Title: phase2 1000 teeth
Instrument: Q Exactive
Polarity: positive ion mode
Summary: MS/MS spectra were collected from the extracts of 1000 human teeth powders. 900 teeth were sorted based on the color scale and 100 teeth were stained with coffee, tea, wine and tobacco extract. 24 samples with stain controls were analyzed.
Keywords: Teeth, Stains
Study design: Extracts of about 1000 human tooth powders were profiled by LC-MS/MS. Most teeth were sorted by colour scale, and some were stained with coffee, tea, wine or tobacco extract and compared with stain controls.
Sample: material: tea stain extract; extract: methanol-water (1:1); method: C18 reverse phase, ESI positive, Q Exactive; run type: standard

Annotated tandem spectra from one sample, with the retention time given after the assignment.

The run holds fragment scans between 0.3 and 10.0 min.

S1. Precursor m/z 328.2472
79.0543 77 C6H7+
81.0699 75 C6H9+
91.0541 62 C7H7+
93.0699 100 C7H9+
95.0854 69 C7H11+
105.0697 62 C8H9+
107.0854 89 C8H11+
109.1011 93 C8H13+
119.0854 64 C9H11+
121.1010 60 C9H13+
133.1012 56 C10H13+
137.0961 37 C9H13O+
147.1168 35 C11H15+
275.2002 75 C18H27O2+ loss of 2 H2O + NH3
S2. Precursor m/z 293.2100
79.0543 35 C6H7+
81.0699 38 C6H9+
93.0698 30 C7H9+
95.0491 28 C6H7O+
105.0697 35 C8H9+
107.0489 44 C7H7O+
107.0854 50 C8H11+
119.0853 34 C9H11+
125.0958 22 C8H13O+
133.1010 29 C10H13+
147.1165 35 C11H15+
149.0959 51 C10H13O+
275.2000 100 C18H27O2+ loss of H2O
293.2084 27 C18H29O3+ precursor
S3. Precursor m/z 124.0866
83.0604 4 C4H7N2+ loss of C2H3N
96.0443 1
107.0600 1 C6H7N2+ loss of NH3
107.0854 1
124.0867 100 C6H10N3+ precursor
S4. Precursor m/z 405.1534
193.0862 3
196.0367 10 C9H8O5+•
211.0598 100 C10H11O5+
221.0804 16 C12H13O4+
359.1013 6
361.1173 3
372.1140 2
375.0973 16
389.1116 6
S5. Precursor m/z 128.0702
82.0650 15 C5H8N+ loss of CH2O2
84.0806 6 C5H10N+ loss of CO2
86.0600 38 C4H8NO+ loss of C2H2O
86.0961 2
100.0390 10 C4H6NO2+ loss of C2H4
100.0755 100 C5H10NO+ loss of CO
110.0604 11 C6H8NO+ loss of H2O
111.0553 4
128.0703 87 C6H10NO2+ precursor
S6. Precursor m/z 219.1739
82.9448 3
83.0491 29 C5H7O+
93.0697 10 C7H9+
121.1010 100 C9H13+ loss of C6H10O
219.1734 5 C15H23O+ precursor
S7. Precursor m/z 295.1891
81.0699 9 C6H9+
109.0645 4 C7H9O+
111.0438 12 C6H7O2+
121.1008 4
135.1165 5 C10H15+
137.0595 100 C8H9O2+
147.1165 5 C11H15+
161.0959 5 C11H13O+
175.1114 5 C12H15O+
203.1790 7 C15H23+ loss of C2H4O4
231.1740 9 C16H23O+ loss of CH2O2 + H2O
249.1843 7 C16H25O2+ loss of CH2O2
277.1790 20 C17H25O3+ loss of H2O
295.1895 14 C17H27O4+ precursor

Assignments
S1 (328.2472): The ion is C18H34NO4+. Eluted at 4.3 min.
S2 (293.2100): The ion is C18H29O3+. Eluted at 4.2 min.
S3 (124.0866): The ion is C6H10N3+. Eluted at 6.9 min.
S4 (405.1534): C21H25O8+; most likely C21H24O8 as [M+H]+. No structure assigned. Eluted at 3.9 min.
Ranked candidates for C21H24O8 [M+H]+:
- COc1cc(C=CC(=O)c2c(O)cc(OC)c(OC)c2OC)cc(OC)c1OC 8%
- 5,6,7,3',4',5'-Hexamethoxyflavanone, COc1cc(C2CC(=O)c3c(cc(OC)c(OC)c3OC)O2)cc(OC)c1OC 5%
- COc1cc(C=CC(=O)c2c(OC)cc(OC)c(OC)c2O)cc(OC)c1OC 3%
- something else 84%
S5 (128.0702): The ion is C6H10NO2+. Eluted at 5.7 min.
S6 (219.1739): The ion is C15H23O+. Likely class: Prenol lipids. Eluted at 4.2 min.
S7 (295.1891): The ion is C17H27O4+. Eluted at 4.0 min.
